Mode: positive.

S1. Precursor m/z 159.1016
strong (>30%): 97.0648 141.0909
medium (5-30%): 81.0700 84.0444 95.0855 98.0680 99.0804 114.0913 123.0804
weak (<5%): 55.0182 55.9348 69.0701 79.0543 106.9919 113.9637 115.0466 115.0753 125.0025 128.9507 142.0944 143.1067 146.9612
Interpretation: Ion C8H15O3+, likely [M+H]+ of C8H14O3; structure open. Observed at 1.0 min.
Peak assignments: 141.0909 = C8H13O2+; 99.0804 = C6H11O+; 97.0648 = C6H9O+; 95.0855 = C7H11+; 81.0700 = C6H9+

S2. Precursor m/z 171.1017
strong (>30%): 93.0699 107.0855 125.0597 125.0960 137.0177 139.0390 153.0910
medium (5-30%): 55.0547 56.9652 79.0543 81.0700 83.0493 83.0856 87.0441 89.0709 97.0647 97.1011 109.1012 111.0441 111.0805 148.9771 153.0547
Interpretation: The ion is best explained as C9H15O3+. Observed at 1.0 min.
Peak assignments: 153.0910 = C9H13O2+; 125.0597 = C7H9O2+; 111.0805 = C7H11O+; 111.0441 = C6H7O2+; 109.1012 = C8H13+; 107.0855 = C8H11+; 97.1011 = C7H13+; 97.0647 = C6H9O+; 93.0699 = C7H9+; 87.0441 = C4H7O2+; 83.0856 = C6H11+; 83.0493 = C5H7O+; 81.0700 = C6H9+; 79.0543 = C6H7+; 55.0547 = C4H7+

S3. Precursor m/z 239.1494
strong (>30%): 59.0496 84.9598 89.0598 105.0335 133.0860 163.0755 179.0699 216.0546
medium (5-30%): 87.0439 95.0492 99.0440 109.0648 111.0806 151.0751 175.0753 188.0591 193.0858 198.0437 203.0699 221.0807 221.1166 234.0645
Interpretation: The ion is C10H23O6+. Possibly formed in the source. Observed at 1.0 min.
Peak assignments: 151.0751 = C9H11O2+; 133.0860 = C6H13O3+; 111.0806 = C7H11O+; 109.0648 = C7H9O+; 105.0335 = C7H5O+; 99.0440 = C5H7O2+; 95.0492 = C6H7O+; 89.0598 = C4H9O2+; 87.0439 = C4H7O2+; 59.0496 = C3H7O+

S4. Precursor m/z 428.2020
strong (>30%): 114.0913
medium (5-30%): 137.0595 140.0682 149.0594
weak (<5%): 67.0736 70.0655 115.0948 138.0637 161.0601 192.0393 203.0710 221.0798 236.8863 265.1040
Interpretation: No annotation. Observed at 1.0 min.

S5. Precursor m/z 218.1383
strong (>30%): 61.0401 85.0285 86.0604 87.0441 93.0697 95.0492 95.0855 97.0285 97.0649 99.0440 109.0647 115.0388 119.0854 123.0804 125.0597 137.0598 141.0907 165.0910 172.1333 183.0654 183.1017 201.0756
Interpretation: The ion is C10H20NO4+. Observed at 1.1 min.
Peak assignments: 183.1017 = C10H15O3+; 172.1333 = C9H18NO2+; 165.0910 = C10H13O2+; 141.0907 = C8H13O2+; 137.0598 = C8H9O2+; 125.0597 = C7H9O2+; 119.0854 = C9H11+; 115.0388 = C5H7O3+; 109.0647 = C7H9O+; 99.0440 = C5H7O2+; 97.0649 = C6H9O+; 97.0285 = C5H5O2+; 95.0855 = C7H11+; 95.0492 = C6H7O+; 93.0697 = C7H9+; 87.0441 = C4H7O2+; 85.0285 = C4H5O2+

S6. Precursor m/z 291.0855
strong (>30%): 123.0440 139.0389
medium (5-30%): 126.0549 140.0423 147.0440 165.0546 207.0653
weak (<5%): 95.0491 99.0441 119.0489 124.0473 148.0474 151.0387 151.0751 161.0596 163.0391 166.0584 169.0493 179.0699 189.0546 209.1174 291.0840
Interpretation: C15H14O6, seen as [M+H]+. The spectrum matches epicatechin, c1c(O)cc2c(c1O)CC(O)C(c1ccc(O)c(O)c1)O2 (MSI level 2). The spectrum does not separate it from 3`,4,4`,5,7-Pentahydroxyflavan (Oc1cc(O)c2c(c1)OC(c1ccc(O)c(O)c1)CC2O). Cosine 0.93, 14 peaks. Observed at 1.1 min.
Peak assignments: 291.0840 = C15H15O6+ (precursor); 207.0653 = C11H11O4+; 189.0546 = C11H9O3+; 179.0699 = C10H11O3+; 169.0493 = C8H9O4+; 165.0546 = C9H9O3+; 163.0391 = C9H7O3+; 161.0596 = C10H9O2+; 151.0387 = C8H7O3+; 147.0440 = C9H7O2+; 139.0389 = C7H7O3+; 123.0440 = C7H7O2+; 119.0489 = C8H7O+; 95.0491 = C6H7O+

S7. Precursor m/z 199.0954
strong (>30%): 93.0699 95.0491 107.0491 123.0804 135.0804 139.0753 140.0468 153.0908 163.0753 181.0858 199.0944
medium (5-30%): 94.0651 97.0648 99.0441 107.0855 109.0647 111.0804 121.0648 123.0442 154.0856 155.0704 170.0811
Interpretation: Ion C10H15O4+, likely [M+H]+ of C10H14O4; structure open. Observed at 1.1 min.
Peak assignments: 199.0944 = C10H15O4+ (precursor); 181.0858 = C10H13O3+; 163.0753 = C10H11O2+; 155.0704 = C8H11O3+; 153.0908 = C9H13O2+; 140.0468 = C7H8O3+•; 139.0753 = C8H11O2+; 123.0442 = C7H7O2+; 121.0648 = C8H9O+; 111.0804 = C7H11O+; 109.0647 = C7H9O+; 107.0855 = C8H11+; 107.0491 = C7H7O+; 99.0441 = C5H7O2+; 97.0648 = C6H9O+; 95.0491 = C6H7O+; 93.0699 = C7H9+

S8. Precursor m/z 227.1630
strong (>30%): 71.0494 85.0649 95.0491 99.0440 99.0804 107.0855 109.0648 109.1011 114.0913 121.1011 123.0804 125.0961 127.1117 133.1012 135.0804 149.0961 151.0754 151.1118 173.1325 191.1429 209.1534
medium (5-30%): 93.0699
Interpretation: Ion C13H23O3+, likely [M+H]+ of C13H22O3; structure open. Observed at 1.1 min.
Peak assignments: 209.1534 = C13H21O2+; 191.1429 = C13H19O+; 173.1325 = C13H17+; 151.1118 = C10H15O+; 149.0961 = C10H13O+; 133.1012 = C10H13+; 127.1117 = C8H15O+; 109.1011 = C8H13+; 109.0648 = C7H9O+; 107.0855 = C8H11+; 99.0804 = C6H11O+; 99.0440 = C5H7O2+; 95.0491 = C6H7O+; 93.0699 = C7H9+; 85.0649 = C5H9O+; 71.0494 = C4H7O+

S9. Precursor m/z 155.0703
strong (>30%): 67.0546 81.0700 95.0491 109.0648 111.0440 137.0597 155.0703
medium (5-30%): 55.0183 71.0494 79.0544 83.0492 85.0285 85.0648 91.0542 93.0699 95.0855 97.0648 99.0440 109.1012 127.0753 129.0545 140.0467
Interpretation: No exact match. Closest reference: 2-(hydroxymethyl)benzoic acid, O=C(O)c1ccccc1CO ([M+H]+ 153.0546), shifted by +2.0157 (+H2). (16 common, 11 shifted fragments) Ion C8H11O3+, neutral C8H10O3. Treat the relationship as a lead only. Observed at 1.1 min.
Peak assignments: 155.0703 = C8H11O3+ (precursor); 137.0597 = C8H9O2+; 127.0753 = C7H11O2+; 111.0440 = C6H7O2+; 109.0648 = C7H9O+; 99.0440 = C5H7O2+; 97.0648 = C6H9O+; 95.0491 = C6H7O+; 93.0699 = C7H9+; 91.0542 = C7H7+; 85.0648 = C5H9O+; 85.0285 = C4H5O2+; 83.0492 = C5H7O+; 81.0700 = C6H9+; 79.0544 = C6H7+; 71.0494 = C4H7O+; 67.0546 = C5H7+; 55.0183 = C3H3O+

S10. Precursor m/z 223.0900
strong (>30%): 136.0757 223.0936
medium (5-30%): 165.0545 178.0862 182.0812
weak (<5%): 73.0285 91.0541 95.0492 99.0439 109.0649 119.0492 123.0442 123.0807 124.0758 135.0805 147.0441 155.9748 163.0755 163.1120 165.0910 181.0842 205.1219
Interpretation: Unknown. Observed at 1.1 min.

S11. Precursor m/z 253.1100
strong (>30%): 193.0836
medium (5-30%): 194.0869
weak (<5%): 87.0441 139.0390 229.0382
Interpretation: Unassigned. Observed at 1.1 min.

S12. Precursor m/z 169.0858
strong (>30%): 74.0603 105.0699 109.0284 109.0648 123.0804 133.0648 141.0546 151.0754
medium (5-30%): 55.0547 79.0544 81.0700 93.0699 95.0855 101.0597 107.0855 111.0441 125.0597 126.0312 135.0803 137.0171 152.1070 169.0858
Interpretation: Ion C9H13O3+, likely [M+H]+ of C9H12O3; structure open. Observed at 1.1 min.
Peak assignments: 169.0858 = C9H13O3+ (precursor); 151.0754 = C9H11O2+; 141.0546 = C7H9O3+; 133.0648 = C9H9O+; 126.0312 = C6H6O3+•; 125.0597 = C7H9O2+; 111.0441 = C6H7O2+; 109.0648 = C7H9O+; 109.0284 = C6H5O2+; 107.0855 = C8H11+; 105.0699 = C8H9+; 101.0597 = C5H9O2+; 95.0855 = C7H11+; 93.0699 = C7H9+; 81.0700 = C6H9+; 79.0544 = C6H7+; 55.0547 = C4H7+

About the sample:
Organism: Homo sapiens
Instrument: Q Exactive
Study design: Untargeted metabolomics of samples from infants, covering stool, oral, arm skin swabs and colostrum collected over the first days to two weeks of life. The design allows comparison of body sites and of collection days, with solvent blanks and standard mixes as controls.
Material: oral cavity swab
Time: day 3
Method: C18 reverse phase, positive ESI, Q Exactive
Extract: ethanol-water (9:1)
